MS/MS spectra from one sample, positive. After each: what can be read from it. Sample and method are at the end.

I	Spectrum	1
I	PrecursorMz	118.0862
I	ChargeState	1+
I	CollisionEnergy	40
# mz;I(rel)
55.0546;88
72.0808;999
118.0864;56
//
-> The ion is C5H12NO2+. Likely class: Carboxylic acids and derivatives. RT 904 s.
Fragment ions: 55.0546 = C4H7+ (loss of CH5NO2); 72.0808 = C4H10N+ (loss of CH2O2); 118.0864 = precursor

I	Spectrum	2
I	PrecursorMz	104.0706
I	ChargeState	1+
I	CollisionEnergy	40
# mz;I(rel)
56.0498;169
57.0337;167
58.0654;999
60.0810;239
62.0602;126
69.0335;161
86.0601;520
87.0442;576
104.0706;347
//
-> C4H10NO2+; most likely C4H9NO2 as [M+H]+. No structure assigned. RT 904 s.
Fragment ions: 56.0498 = C3H6N+ (loss of CH4O2); 57.0337 = C3H5O+ (loss of CH5NO); 58.0654 = C3H8N+ (loss of CH2O2); 60.0810 = C3H10N+ (loss of CO2); 62.0602 = C2H8NO+ (loss of C2H2O); 69.0335 = C4H5O+ (loss of H2O + NH3); 86.0601 = C4H8NO+ (loss of H2O); 87.0442 = C4H7O2+ (loss of NH3); 104.0706 = precursor

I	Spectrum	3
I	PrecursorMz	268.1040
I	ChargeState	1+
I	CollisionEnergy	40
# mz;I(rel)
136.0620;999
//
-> The ion is C10H14N5O4+. RT 906 s.
Fragment ions: 136.0620 = C5H6N5+
Structure candidates for C10H13N5O4 [M+H]+, most likely first: Adenosine, Nc1ncnc2c1ncn2C1OC(CO)C(O)C1O, p=0.18; 2-(hydroxymethyl)-5-(2-imino-1H-purin-9-yl)oxolane-3,4-diol, N=c1nc2c(c[nH]1)ncn2C1OC(CO)C(O)C1O, p=0.07; Nc1nncc2c1ncn2C1OC(CO)C(O)C1O, p=0.03; not listed, p=0.72

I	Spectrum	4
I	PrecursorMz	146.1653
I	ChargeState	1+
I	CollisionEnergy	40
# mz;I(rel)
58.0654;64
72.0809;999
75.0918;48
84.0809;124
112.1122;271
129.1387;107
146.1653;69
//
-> Level 2: spermidine | C7H19N3 | [M+H]+ | NCCCCNCCCN. Compound class: Organic nitrogen compounds / Organonitrogen compounds. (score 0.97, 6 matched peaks). RT 909 s.
Fragment ions: 58.0654 = C3H8N+ (loss of C4H12N2); 72.0809 = C4H10N+ (loss of C3H10N2); 75.0918 = C3H11N2+ (loss of C4H9N); 129.1387 = C7H17N2+ (loss of NH3); 146.1653 = precursor

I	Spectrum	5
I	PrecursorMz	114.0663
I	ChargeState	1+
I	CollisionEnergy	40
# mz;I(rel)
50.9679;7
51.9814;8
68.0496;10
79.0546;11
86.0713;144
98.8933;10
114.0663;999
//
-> C4H8N3O+; most likely C4H7N3O as [M+H]+. No structure assigned. RT 909 s.
Fragment ions: 86.0713 = C3H8N3+ (loss of CO); 114.0663 = precursor
Structure candidates for C4H7N3O [M+H]+, most likely first: Creatinine, CN1CC(=O)NC1=N, p=0.15; 2-(methylamino)-1H-imidazol-5-ol, CNc1ncc(O)[nH]1, p=0.03; not listed, p=0.82

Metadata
Organism: Mus musculus
MS platform: Thermo Q Exactive Plus Orbitrap
Study design: Bone marrow-derived macrophages from wild-type and ApoE-knockout mice were profiled by HILIC LC-MS metabolomics to test how ApoE affects mitochondrial and central carbon metabolism. Wild-type cells were also stimulated with IL-4.
Material: bone marrow-derived macrophages
Treatment: untreated
Genotype: wild type
Sample metadata: chromatography: HILIC; XBridge Amide (100 x 4.6mm, 3.5um)
Project: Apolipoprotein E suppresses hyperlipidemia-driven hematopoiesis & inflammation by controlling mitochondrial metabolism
